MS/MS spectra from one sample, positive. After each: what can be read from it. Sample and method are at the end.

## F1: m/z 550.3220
**dominant** 83.049 [C5H7O+]
**major** 69.034 [C4H5O+]; 101.060 [C5H9O2+]; 169.086 [C9H13O3+]; 183.102 [C10H15O3+]
**minor** 55.055 [C4H7+]; 69.070 [C5H9+]; 87.044 [C4H7O2+]; 97.065 [C6H9O+]; 105.055 [C4H9O3+]; 115.075 [C6H11O2+]; 155.070 [C8H11O3+]; 187.097 [C9H15O4+]; 197.117 [C11H17O3+]; 201.112 [C10H17O4+]; 205.107 [C9H17O5+]; 287.148 [C14H23O6+]; 301.164 [C15H25O6+]; 319.176 [C15H27O7+]; 492.406
**trace** 119.070 [C5H11O3+]; 215.127 [C11H19O4+]; 219.122 [C10H19O5+]; 447.346; 477.160
Annotation: C26H48NO11+; most likely C26H44O11 as [M+NH4]+. No structure assigned. Likely class: Carboxylic acids and derivatives. Observed at 219 s.

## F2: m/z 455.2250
**dominant** 455.226 [C21H36NaO9+ (precursor)]
**major** 241.105 [C10H18NaO5+]
**minor** 141.052 [C5H10NaO3+]; 223.094 [C10H16NaO4+]; 237.110 [C11H18NaO4+]; 255.121 [C11H20NaO5+]; 337.162 [C16H26NaO6+]; 341.157 [C15H26NaO7+]; 355.173 [C16H28NaO7+]
**trace** 227.089 [C9H16NaO5+]; 251.126 [C12H20NaO4+]; 323.146 [C15H24NaO6+]; 351.178; 369.189
Annotation: C21H36NaO9+; most likely C21H36O9 as [M+Na]+. No structure assigned. Observed at 216 s.

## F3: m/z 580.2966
**dominant** 69.034 [C4H5O+]
**major** 83.049 [C5H7O+]; 155.070 [C8H11O3+]
**minor** 87.044 [C4H7O2+]; 101.060 [C5H9O2+]; 169.086 [C9H13O3+]; 173.081 [C8H13O4+]; 187.097 [C9H15O4+]
**trace** 273.133 [C13H21O6+]
Annotation: C26H46NO13+; most likely C26H42O13 as [M+NH4]+. No structure assigned. Observed at 215 s.

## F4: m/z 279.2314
**dominant** 67.055 [C5H7+]; 81.070 [C6H9+]; 95.086 [C7H11+]
**major** 69.070 [C5H9+]; 85.101 [C6H13+]; 93.070 [C7H9+]; 107.086 [C8H11+]; 109.101 [C8H13+]; 121.101 [C9H13+]; 123.117 [C9H15+]; 133.101 [C10H13+]; 135.117 [C10H15+]; 279.232 [C18H31O2+ (precursor)]
**minor** 55.055 [C4H7+]; 57.070 [C4H9+]; 79.054 [C6H7+]; 83.086 [C6H11+]; 105.070 [C8H9+]; 113.096 [C7H13O+]; 119.086 [C9H11+]; 125.096 [C8H13O+]; 147.117 [C11H15+]; 149.024; 149.133 [C11H17+]; 159.117; 173.133; 175.148 [C13H19+]; 261.221 [C18H29O+ (loss of H2O)]
Annotation: Ion formula C18H31O2+; adduct and structure open. Likely class: Fatty Acyls. Observed at 217 s.

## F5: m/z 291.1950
**dominant** 135.081 [C9H11O+]; 291.195 [C18H27O3+ (precursor)]
**major** 79.054 [C6H7+]; 81.070 [C6H9+]; 93.070 [C7H9+]; 95.086 [C7H11+]; 105.070 [C8H9+]; 107.085 [C8H11+]; 109.065 [C7H9O+]; 119.086 [C9H11+]; 131.086 [C10H11+]; 145.102 [C11H13+]; 147.081 [C10H11O+]; 242.248; 273.185 [C18H25O2+ (loss of H2O)]
**minor** 67.055 [C5H7+]; 69.034 [C4H5O+]; 83.086 [C6H11+]; 91.055 [C7H7+]; 109.101 [C8H13+]; 117.070 [C9H9+]; 121.065 [C8H9O+]; 121.101 [C9H13+]; 133.101 [C10H13+]; 149.096 [C10H13O+]; 161.096 [C11H13O+]; 217.159 [C15H21O+ (loss of C3H6O2)]; 249.148 [C15H21O3+ (loss of C3H6)]
Annotation: Ion formula C18H27O3+; adduct and structure open. Observed at 213 s.

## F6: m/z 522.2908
**dominant** 69.034 [C4H5O+]; 83.049 [C5H7O+]
**major** 101.060 [C5H9O2+]; 155.070 [C8H11O3+]
**minor** 55.055 [C4H7+]; 69.070 [C5H9+]; 87.044 [C4H7O2+]; 97.065 [C6H9O+]; 102.091; 105.055 [C4H9O3+]; 115.075 [C6H11O2+]; 119.070 [C5H11O3+]; 144.045; 169.086 [C9H13O3+]; 173.081 [C8H13O4+]; 183.102 [C10H15O3+]; 187.097 [C9H15O4+]; 201.112 [C10H17O4+]; 205.107 [C9H17O5+]; 219.123 [C10H19O5+]; 259.118 [C12H19O6+]; 273.133 [C13H21O6+]; 305.159 [C14H25O7+]; 389.129; 492.405
**trace** 197.118 [C11H17O3+]; 522.290 [C24H44NO11+ (precursor)]
Annotation: C24H44NO11+; most likely C24H40O11 as [M+NH4]+. No structure assigned. Likely class: Carboxylic acids and derivatives. Observed at 216 s.

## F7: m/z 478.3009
**dominant** 69.034 [C4H5O+]
**major** 83.049 [C5H7O+]; 97.065 [C6H9O+]; 101.060 [C5H9O2+]; 115.075 [C6H11O2+]
**minor** 55.055 [C4H7+]; 69.070 [C5H9+]; 70.037; 87.044 [C4H7O2+]; 119.070 [C5H11O3+]; 155.070 [C8H11O3+]; 169.086 [C9H13O3+]; 183.102 [C10H15O3+]; 197.117 [C11H17O3+]; 201.112 [C10H17O4+]; 215.128 [C11H19O4+]; 219.123 [C10H19O5+]
**trace** 59.050 [C3H7O+]; 105.055 [C4H9O3+]; 173.081 [C8H13O4+]
Annotation: C23H44NO9+; most likely C23H40O9 as [M+NH4]+. No structure assigned. Observed at 216 s.

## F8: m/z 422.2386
**dominant** 69.034 [C4H5O+]; 83.049 [C5H7O+]
**major** 101.060 [C5H9O2+]; 115.075 [C6H11O2+]; 169.086 [C9H13O3+]
**minor** 55.055 [C4H7+]; 59.050 [C3H7O+]; 87.044 [C4H7O2+]; 105.055 [C4H9O3+]; 119.070 [C5H11O3+]; 133.086 [C6H13O3+]; 155.070 [C8H11O3+]; 173.081 [C8H13O4+]; 187.097 [C9H15O4+]; 201.112 [C10H17O4+]; 219.123 [C10H19O5+]
**trace** 183.102 [C10H15O3+]
Annotation: C19H36NO9+; most likely C19H32O9 as [M+NH4]+. No structure assigned. Likely class: Carboxylic acids and derivatives. Observed at 213 s.

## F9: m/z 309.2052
**dominant** 67.055 [C5H7+]; 71.086 [C5H11+]; 81.070 [C6H9+]; 93.070 [C7H9+]; 95.086 [C7H11+]; 99.081 [C6H11O+]; 107.086 [C8H11+]; 121.101 [C9H13+]; 135.117 [C10H15+]; 277.216; 291.195 [C18H27O3+ (loss of H2O)]
**major** 79.054 [C6H7+]; 83.086 [C6H11+]; 91.054 [C7H7+]; 97.101 [C7H13+]; 105.070 [C8H9+]; 109.101 [C8H13+]; 119.086 [C9H11+]; 125.096 [C8H13O+]; 131.086 [C10H11+]; 133.101 [C10H13+]; 145.101 [C11H13+]; 147.117 [C11H15+]; 151.112 [C10H15O+]; 163.112 [C11H15O+]; 165.128 [C11H17O+]; 273.185; 309.204 [C18H29O4+ (precursor)]
Annotation: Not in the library, but it fragments like FA 18:3;O offset by +13.9793 = +O -H2. So [M+H]+ of C18H28O4. Likely change: CH2 oxidized to a carbonyl. The link is tentative. Observed at 213 s.

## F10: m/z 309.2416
**dominant** 67.055 [C5H7+]; 71.086 [C5H11+]; 81.070 [C6H9+]; 95.086 [C7H11+]; 99.080 [C6H11O+]; 277.216 [C18H29O2+ (loss of CH4O)]; 291.196
**major** 69.070 [C5H9+]; 79.054 [C6H7+]; 83.086 [C6H11+]; 85.101 [C6H13+]; 93.070 [C7H9+]; 97.101 [C7H13+]; 105.070 [C8H9+]; 107.086 [C8H11+]; 109.102 [C8H13+]; 111.044; 113.096 [C7H13O+]; 119.085 [C9H11+]; 121.101 [C9H13+]; 125.096 [C8H13O+]; 133.101 [C10H13+]; 135.117 [C10H15+]; 145.101 [C11H13+]; 147.117 [C11H15+]; 151.112 [C10H15O+]; 163.112 [C11H15O+]; 273.184
Annotation: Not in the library, but it fragments like FA 18:3;O offset by +14.0157 = +CH2. Formula C19H32O3, [M+H]+. Likely change: one more CH2 (methylated form or homolog). The scaffold is a hypothesis. Observed at 214 s.

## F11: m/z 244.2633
**dominant** 244.264 [C15H34NO+ (precursor)]
**minor** 57.070 [C4H9+]; 62.060 [C2H8NO+]; 71.086 [C5H11+]; 102.091 [C5H12NO+]
**trace** 69.070 [C5H9+]; 85.101 [C6H13+]; 95.086 [C7H11+]; 114.055; 123.117 [C9H15+]
Annotation: C15H34NO+; most likely C15H33NO as [M+H]+. No structure assigned. Observed at 219 s.
Possible structures for C15H33NO [M+H]+ (probability): 2-(tridecan-2-ylamino)ethanol, CCCCCCCCCCCC(C)NCCO: 0.15 | other: 0.85

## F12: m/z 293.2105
**dominant** 69.070 [C5H9+]; 81.070 [C6H9+]; 93.070 [C7H9+]; 97.065 [C6H9O+]; 149.096 [C10H13O+]; 275.200 [C18H27O2+ (loss of H2O)]
**major** 55.018 [C3H3O+]; 67.055 [C5H7+]; 79.055 [C6H7+]; 91.054 [C7H7+]; 95.086 [C7H11+]; 105.070 [C8H9+]; 107.086 [C8H11+]; 109.101 [C8H13+]; 119.086 [C9H11+]; 121.101 [C9H13+]; 133.101 [C10H13+]; 135.117 [C10H15+]; 145.101 [C11H13+]; 147.117 [C11H15+]; 159.117 [C12H15+]; 161.133 [C12H17+]; 163.112 [C11H15O+]; 275.865; 293.211 [C18H29O3+ (precursor)]
**minor** 99.081 [C6H11O+]; 151.112 [C10H15O+]; 173.132 [C13H17+]
Annotation: Ion formula C18H29O3+; adduct and structure open. Likely class: Fatty Acyls. Observed at 212 s.

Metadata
Source given for the study: environmental samples
Instrument: Q Exactive
Preparation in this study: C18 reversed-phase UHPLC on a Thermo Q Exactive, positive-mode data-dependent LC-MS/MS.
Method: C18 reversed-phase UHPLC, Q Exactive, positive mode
Study: EMP 500 Metabolomics
